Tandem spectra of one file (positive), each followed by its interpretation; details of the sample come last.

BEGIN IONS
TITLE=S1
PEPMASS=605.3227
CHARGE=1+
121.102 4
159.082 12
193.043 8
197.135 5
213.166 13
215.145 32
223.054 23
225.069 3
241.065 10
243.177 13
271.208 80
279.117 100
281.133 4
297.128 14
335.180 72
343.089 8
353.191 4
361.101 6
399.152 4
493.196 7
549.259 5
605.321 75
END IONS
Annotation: [M+H]+ of C33H50O6P2: Bis (2,4-di-tert-butylphenyl) pentaerythritol diphosphite, CC(C)(C)c1ccc(OP2OCC3(CO2)COP(Oc2ccc(C(C)(C)C)cc2C(C)(C)C)OC3)c(C(C)(C)C)c1, or an isomer much like it. Class: Benzene and substituted derivatives. (p = 0.91). RT = 2734 s.
Possible structures for C33H50O6P2 [M+H]+ (probability): Bis (2,4-di-tert-butylphenyl) pentaerythritol diphosphite, CC(C)(C)c1ccc(OP2OCC3(CO2)COP(Oc2ccc(C(C)(C)C)cc2C(C)(C)C)OC3)c(C(C)(C)C)c1, p=0.41; something else, p=0.59
Peak assignments: 605.321 C33H51O6P2+ precursor; 549.259 C29H43O6P2+ (loss of C4H8); 493.196 C25H35O6P2+ (loss of C8H16); 399.152 C19H29O5P2+; 361.101 C15H23O6P2+; 343.089 C15H21O5P2+; 271.208 C19H27O+; 243.177 C17H23O+; 215.145 C15H19O+; 213.166 C16H21+; 197.135 C15H17+; 159.082 C11H11O+

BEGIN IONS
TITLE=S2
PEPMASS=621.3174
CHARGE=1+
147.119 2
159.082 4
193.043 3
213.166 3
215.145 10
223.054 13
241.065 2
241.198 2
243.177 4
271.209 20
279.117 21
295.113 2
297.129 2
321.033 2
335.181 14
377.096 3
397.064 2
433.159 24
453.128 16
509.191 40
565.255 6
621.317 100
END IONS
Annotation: Likely formula C33H50O7P2 ([M+H]+, ion C33H51O7P2+). Class: Benzene and substituted derivatives. (p = 0.96). RT = 2793 s.
Possible structures for C33H50O7P2 [M+H]+ (probability): CC(C)(C)c1ccc(OP2OCC3(CO2)COP(=O)(Oc2ccc(C(C)(C)C)cc2C(C)(C)C)OC3)c(C(C)(C)C)c1, p=0.30; CC(C)(C)c1ccc(OP2(=O)OCC3(CO2)COP(=O)(c2ccc(C(C)(C)C)cc2C(C)(C)C)OC3)c(C(C)(C)C)c1 (in silico), p=0.04; something else, p=0.66
Peak assignments: 621.317 C33H51O7P2+ precursor; 565.255 C29H43O7P2+ (loss of C4H8); 509.191 C25H35O7P2+ (loss of C8H16); 453.128 C21H27O7P2+ (loss of C12H24); 433.159 C19H31O7P2+ (loss of C14H20); 397.064 C17H19O7P2+; 377.096 C15H23O7P2+; 271.209 C19H27O+; 243.177 C17H23O+; 241.198 C18H25+; 215.145 C15H19O+; 213.166 C16H21+; 159.082 C11H11O+; 147.119 C11H15+

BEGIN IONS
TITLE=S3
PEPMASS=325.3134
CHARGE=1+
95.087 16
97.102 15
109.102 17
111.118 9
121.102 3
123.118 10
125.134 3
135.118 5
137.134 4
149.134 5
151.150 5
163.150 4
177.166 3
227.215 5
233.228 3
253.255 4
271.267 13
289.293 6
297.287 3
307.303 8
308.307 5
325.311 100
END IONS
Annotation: Ion formula C21H41O2+; adduct and structure open. (p = 0.99). RT = 2759 s.
Peak assignments: 325.311 C21H41O2+ precursor; 307.303 C21H39O+ (loss of H2O); 289.293 C21H37+ (loss of 2 H2O); 271.267 C17H35O2+ (loss of C4H6); 253.255 C17H33O+ (loss of C4H8O); 177.166 C13H21+ (loss of C8H20O2); 163.150 C12H19+ (loss of C9H22O2); 151.150 C11H19+ (loss of C10H22O2); 149.134 C11H17+ (loss of C10H24O2); 137.134 C10H17+ (loss of C11H24O2); 135.118 C10H15+ (loss of C11H26O2); 125.134 C9H17+; 123.118 C9H15+; 121.102 C9H13+; 111.118 C8H15+; 109.102 C8H13+; 97.102 C7H13+; 95.087 C7H11+

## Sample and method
Organism or sample type: Mus musculus
Mass spectrometer: LTQ Orbitrap Velos
Preparation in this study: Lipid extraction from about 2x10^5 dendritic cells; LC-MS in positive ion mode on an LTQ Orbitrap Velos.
Material: dendritic cells
Treatment: mock inoculum
Time: 8 h
Method: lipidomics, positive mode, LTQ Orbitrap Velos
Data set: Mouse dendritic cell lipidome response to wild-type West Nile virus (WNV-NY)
